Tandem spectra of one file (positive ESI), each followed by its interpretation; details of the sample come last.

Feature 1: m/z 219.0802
58.066 20 C3H8N+
73.011 6 C3H5S+
84.045 10 C4H6NO+
99.026 26 C5H7S+
112.040 23 C5H6NO2+
116.017 8 C4H6NOS+
116.053 100 C5H10NS+
116.071 36 C5H10NO2+
162.022 5 C5H8NO3S+ (loss of C3H7N)
202.053 49 C8H12NO3S+ (loss of NH3)
219.080 39 precursor
Annotation: Ion formula C8H15N2O3S+; adduct and structure open. Class: Carboxylic acids and derivatives. Confidence 1.00. RT 5.9 min.

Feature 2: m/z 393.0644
153.018 35 C7H5O4+
167.017 15 C8H7O2S+
167.071 5 C9H11O3+
168.995 13 C7H5O3S+
211.043 13 C10H11O3S+
220.990 4
274.048 6
277.017 14 C13H9O5S+
302.042 38 C15H10O7+•
305.012 100 C14H9O6S+ (loss of C4H8O2)
333.007 8 C15H9O7S+ (loss of C3H8O)
393.065 32 precursor
Annotation: Ion C18H17O8S+; neutral C18H16O8S, RDBE 11; structure open. RT 6.7 min.

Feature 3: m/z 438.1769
85.029 13 C4H5O2+
107.049 4
119.049 5 C8H7O+
147.044 58 C9H7O2+
241.086 100 C15H13O3+
259.097 15 C15H15O4+
Annotation: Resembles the [M+NH4]+ spectrum of 2-Hydroxy-4-(2-hydroxyethyl)phenyl-beta-D-glucopyranoside (OCCc1ccc(OC2OC(CO)C(O)C(O)C2O)c(O)c1, m/z 334.1496); the precursor differs by +C7H4O. Ion C21H28NO9+, neutral C21H24O9. The scaffold is a hypothesis. RT 6.6 min.

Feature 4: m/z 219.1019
129.070 10 C10H9+ (loss of C3H6O3)
131.086 16 C10H11+ (loss of C3H4O3)
141.070 11 C11H9+ (loss of C2H6O3)
157.065 11 C11H9O+ (loss of C2H6O2)
158.073 4
159.081 20 C11H11O+ (loss of C2H4O2)
169.065 9 C12H9O+ (loss of CH6O2)
174.068 33 C11H10O2+•
175.075 8 C11H11O2+ (loss of C2H4O)
186.068 7
189.091 86 C12H13O2+ (loss of CH2O)
191.107 8 C12H15O2+ (loss of CO)
201.091 33 C13H13O2+ (loss of H2O)
219.102 100 precursor
Annotation: Ion formula C13H15O3+; adduct and structure open. Confidence 1.00. RT 6.4 min.

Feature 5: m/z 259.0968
107.049 12 C7H7O+
119.049 25 C8H7O+
121.065 10 C8H9O+
147.044 100 C9H7O2+
165.055 11 C9H9O3+ (loss of C6H6O)
241.086 28 C15H13O3+ (loss of H2O)
Annotation: Ion formula C15H15O4+; adduct and structure open. Class: Stilbenes. Confidence 1.00. RT 6.7 min.

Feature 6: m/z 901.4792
69.070 7 C5H9+
71.050 36 C4H7O+
75.045 5 C3H7O2+
85.029 68 C4H5O2+
97.029 5 C5H5O2+
99.044 4 C5H7O2+
107.086 4 C8H11+
109.065 6 C7H9O+
115.075 11 C6H11O2+
129.055 19 C6H9O3+
131.085 5 C10H11+
139.076 12 C8H11O2+
143.086 6 C11H11+
145.101 8 C11H13+
149.133 5 C11H17+
155.086 4 C12H11+
157.101 7 C12H13+
159.117 9 C12H15+
169.102 4 C13H13+
185.132 4 C14H17+
195.118 6 C15H15+
209.133 11 C16H17+
241.195 8 C18H25+
251.180 53 C19H23+
253.193 4
269.191 100 C19H25O+
287.201 40 C19H27O2+
Annotation: Ion formula C45H73O18+; adduct and structure open. Class: Steroids and steroid derivatives. Confidence 0.97. RT 6.2 min.

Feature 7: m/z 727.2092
69.034 5 C4H5O+
81.034 4 C5H5O+
83.049 15 C5H7O+
85.029 8 C4H5O2+
97.029 11 C5H5O2+
109.029 8 C6H5O2+
127.039 12 C6H7O3+
145.050 6 C6H9O4+
187.060 5 C8H11O5+
227.092 4 C11H15O5+
303.050 100 C15H11O7+
Annotation: Ion formula C32H39O19+; adduct and structure open. Class: Flavonoids. Confidence 0.92. RT 6.0 min.

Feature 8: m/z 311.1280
81.070 5 C6H9+
109.065 4 C7H9O+
137.060 83 C8H9O2+
149.060 5 C9H9O2+
155.049 5 C11H7O+
159.081 8 C11H11O+
161.060 13 C10H9O2+
187.076 32 C12H11O2+
191.085 14 C15H11+
219.081 43 C16H11O+ (loss of C3H8O3)
236.084 6
247.075 24 C17H11O2+ (loss of C2H8O2)
251.107 100 C17H15O2+ (loss of C2H4O2)
264.079 6
275.201 5
279.102 62 C18H15O3+ (loss of CH4O)
280.112 4
293.212 6
296.105 10
311.128 61 precursor
Annotation: Ion formula C19H19O4+; adduct and structure open. Confidence 0.99. RT 6.6 min.

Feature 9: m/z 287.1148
157.077 12 C10H9N2+
175.087 100 C10H11N2O+
184.087 5 C11H10N3+
186.103 16 C11H12N3+
202.098 5 C11H12N3O+ (loss of C3H3NO2)
230.093 80 C12H12N3O2+ (loss of C2H3NO)
255.088 15 C13H11N4O2+ (loss of CH4O)
257.104 9 C13H13N4O2+ (loss of CH2O)
273.099 23 C13H13N4O3+ (loss of CH2)
Annotation: C14H15N4O3+; most likely C14H14N4O3 as [M+H]+. No structure assigned. Class: Pteridines and derivatives. Confidence 0.96. RT 5.8 min.
Possible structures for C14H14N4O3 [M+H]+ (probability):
- 10-(methoxymethyl)-7,8-dimethylbenzo[g]pteridine-2,4-dione, COCn1c2nc(=O)[nH]c(=O)c-2nc2cc(C)c(C)cc21 0.32
- 10-(2-hydroxyethyl)-7,8-dimethylbenzo[g]pteridine-2,4-dione, Cc1cc2nc3c(=O)[nH]c(=O)nc-3n(CCO)c2cc1C 0.08
- COCn1c(=O)nc(O)c2nc3cc(C)c(C)cc3nc21 (in silico) 0.04
- Cc1cc2c(cc1C)[n+]([O-])c1c(=O)n(C)c(=O)nc-1n2C 0.03
- not listed 0.53

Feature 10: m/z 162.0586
55.018 10 C3H3O+
58.066 85 C3H8N+
58.996 22 C2H3S+
73.011 21 C3H5S+ (loss of C3H7NO2)
76.022 10 C2H6NS+ (loss of C4H6O2)
86.990 18 C3H3OS+ (loss of C3H9NO)
99.026 27 C5H7S+ (loss of CH5NO2)
105.001 15 C3H5O2S+ (loss of C3H7N)
116.053 34 C5H10NS+ (loss of CH2O2)
144.081 4
145.032 100 C6H9O2S+ (loss of NH3)
162.058 34 precursor
Annotation: Ion formula C6H12NO2S+; adduct and structure open. Class: Carboxylic acids and derivatives. Confidence 1.00. RT 6.1 min.

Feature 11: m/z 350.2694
58.066 13 C3H8N+
91.054 35 C7H7+
258.207 18 C14H28NO3+ (loss of C7H8)
290.248 2 C19H32NO+ (loss of C2H4O2)
350.270 100 precursor
Annotation: C21H36NO3+; most likely C21H36NO3 as [M]+. No structure assigned. Confidence 0.83. RT 6.0 min.
Possible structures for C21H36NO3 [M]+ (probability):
- C[N+](C)(CCCCCCCCCCC(O)C(=O)O)Cc1ccccc1 (in silico) 0.22
- not listed 0.78

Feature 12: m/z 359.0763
153.018 5 C7H5O4+
285.076 11 C16H13O5+ (loss of C2H2O3)
295.061 5 C17H11O5+ (loss of CH2O2 + H2O)
298.048 83 C16H10O6+•
299.055 12 C16H11O6+ (loss of C2H4O2)
313.071 22 C17H13O6+ (loss of CH2O2)
326.043 5
341.066 100 C18H13O7+ (loss of H2O)
359.077 54 precursor
Annotation: C18H15O8+; most likely C18H14O8 as [M+H]+. No structure assigned. Confidence 0.93. RT 6.2 min.

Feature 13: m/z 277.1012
58.066 8 C3H8N+
82.066 6 C5H8N+
116.071 21 C5H10NO2+
128.071 14 C6H10NO2+
130.065 24 C9H8N+
143.074 5
158.084 8
162.037 12 C9H8NS+
174.038 27 C10H8NS+
182.096 13 C13H12N+ (loss of CH5NO2S)
186.037 10 C11H8NS+ (loss of C3H9NO2)
187.063 29 C11H9NO2+•
200.053 27 C12H10NS+ (loss of C2H7NO2)
202.033 6 C11H8NOS+ (loss of C3H9NO)
214.069 12 C13H12NS+ (loss of CH5NO2)
218.063 7 C12H12NOS+ (loss of C2H5NO)
220.043 25 C11H10NO2S+ (loss of C3H7N)
227.095 11 C14H13NO2+•
242.065 4
260.074 100 C14H14NO2S+ (loss of NH3)
277.103 13 precursor
Annotation: C14H17N2O2S+; most likely C14H16N2O2S as [M+H]+. No structure assigned. Confidence 0.94. RT 5.6 min.

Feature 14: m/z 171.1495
55.055 6 C4H7+
72.045 43 C3H6NO+ (loss of C6H13N)
72.081 3 C4H10N+ (loss of C5H9NO)
78.997 4
83.086 12 C6H11+ (loss of C3H8N2O)
89.071 75 C3H9N2O+ (loss of C6H10)
97.008 15
100.112 32 C6H14N+ (loss of C3H5NO)
113.107 5 C6H13N2+ (loss of C3H6O)
120.024 8
129.952 4
130.008 23
130.050 3
130.123 4 C7H16NO+ (loss of C2H3N)
142.147 22
148.019 20
171.149 100 precursor
Annotation: C9H19N2O+; most likely C9H18N2O as [M+H]+. No structure assigned. Confidence 0.98. RT 5.8 min.

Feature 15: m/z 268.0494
58.066 10 C3H8N+
73.011 24 C3H5S+
104.983 100 C3H5S2+
116.053 5 C5H10NS+
145.032 24 C6H9O2S+
147.030 32 C6H11S2+
162.059 37 C6H12NO2S+
194.031 4 C6H12NO2S2+ (loss of C3H6S)
Annotation: C9H18NO2S3+; most likely C9H17NO2S3 as [M+H]+. No structure assigned. Class: Carboxylic acids and derivatives. Confidence 0.93. RT 6.1 min.
Possible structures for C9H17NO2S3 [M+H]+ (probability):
- C=CCSSC(CC)SCC(N)C(=O)O (in silico) 0.17
- not listed 0.83

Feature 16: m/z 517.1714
69.070 12 C5H9+
97.065 17 C6H9O+
101.042 16
113.042 43
125.024 10 C6H5O3+
125.060 12 C7H9O2+
129.037 15
130.045 13
131.053 16
137.060 83 C8H9O2+
145.014 26
153.055 28 C8H9O3+
159.065 19 C7H11O4+
194.996 35
201.055 54 C12H9O3+
213.055 10 C13H9O3+
215.055 11 C9H11O6+
277.086 13 C18H13O3+
285.012 10
290.058 13 C18H10O4+•
293.081 21 C18H13O4+
297.111 12
305.081 73 C19H13O4+
307.097 35 C19H15O4+
319.098 11 C20H15O4+
325.107 77 C19H17O5+
337.107 100 C20H17O5+
355.119 12 C20H19O6+
Annotation: Ion formula C26H29O11+; adduct and structure open. Class: 2-arylbenzofuran flavonoids. Confidence 0.97. RT 5.8 min.

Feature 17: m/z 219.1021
69.070 6 C5H9+
89.006 5
107.049 4 C7H7O+
116.053 4
129.037 13
129.070 7 C10H9+ (loss of C3H6O3)
131.086 15 C10H11+ (loss of C3H4O3)
141.070 10 C11H9+ (loss of C2H6O3)
157.065 12 C11H9O+ (loss of C2H6O2)
158.073 5
159.081 21 C11H11O+ (loss of C2H4O2)
169.064 9 C12H9O+ (loss of CH6O2)
174.068 27 C11H10O2+•
175.076 6 C11H11O2+ (loss of C2H4O)
186.068 7
189.091 80 C12H13O2+ (loss of CH2O)
191.107 7 C12H15O2+ (loss of CO)
201.091 25 C13H13O2+ (loss of H2O)
219.102 100 precursor
Annotation: Ion formula C13H15O3+; adduct and structure open. Confidence 1.00. RT 5.3 min.

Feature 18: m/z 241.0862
107.049 14 C7H7O+
119.049 38 C8H7O+
147.044 100 C9H7O2+ (loss of C6H6O)
241.086 17 precursor
Annotation: Ion formula C15H13O3+; adduct and structure open. Confidence 1.00. RT 6.6 min.

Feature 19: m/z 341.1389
137.060 100 C8H9O2+
161.060 15 C10H9O2+
175.076 31 C11H11O2+
187.076 13 C12H11O2+
199.075 9 C13H11O2+
219.081 9 C16H11O+
247.076 6 C17H11O2+ (loss of C3H10O3)
251.107 23 C17H15O2+ (loss of C3H6O3)
279.102 18 C18H15O3+ (loss of C2H6O2)
291.102 7 C19H15O3+ (loss of CH6O2)
311.128 16 C19H19O4+ (loss of CH2O)
Annotation: Ion formula C20H21O5+; adduct and structure open. Confidence 1.00. RT 6.6 min.

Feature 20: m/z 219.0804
55.018 5 C3H3O+
58.066 18 C3H8N+
73.011 4 C3H5S+
84.045 8 C4H6NO+
99.026 28 C5H7S+
112.039 23 C5H6NO2+
116.017 9 C4H6NOS+
116.053 100 C5H10NS+
116.071 39 C5H10NO2+
144.012 4 C5H6NO2S+ (loss of C3H9NO)
162.022 4 C5H8NO3S+ (loss of C3H7N)
189.091 7
202.054 47 C8H12NO3S+ (loss of NH3)
219.080 38 precursor
Annotation: Ion formula C8H15N2O3S+; adduct and structure open. Confidence 1.00. RT 6.5 min.

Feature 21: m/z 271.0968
119.049 40 C8H7O+
137.060 48 C8H9O2+
147.044 100 C9H7O2+
253.086 5 C16H13O3+ (loss of H2O)
271.097 53 precursor
Annotation: Ion formula C16H15O4+; adduct and structure open. Confidence 1.00. RT 6.7 min.

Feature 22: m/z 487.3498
60.056 7
70.066 24 C4H8N+
73.876 4
97.065 3 C6H9O+
112.087 14 C5H10N3+
113.042 5
114.913 4
115.087 13 C5H11N2O+
116.071 18 C5H10NO2+
140.081 4 C6H10N3O+
158.093 45 C6H12N3O2+
175.119 14 C6H15N4O2+
248.944 4
329.219 12 C15H29N4O4+
369.251 12 C18H33N4O4+
415.699 4
451.328 6 C24H43N4O4+ (loss of 2 H2O)
469.339 14 C24H45N4O5+ (loss of H2O)
487.350 100 precursor
Annotation: C24H47N4O6+; most likely C24H46N4O6 as [M+H]+. No structure assigned. Class: Carboxylic acids and derivatives. Confidence 0.96. RT 6.0 min.

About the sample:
Mass spectrometer: Q Exactive
Material: Onions
Method: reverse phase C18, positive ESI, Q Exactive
Extract: methanol-water 4:1
Data set: Burger ingredients common human diet
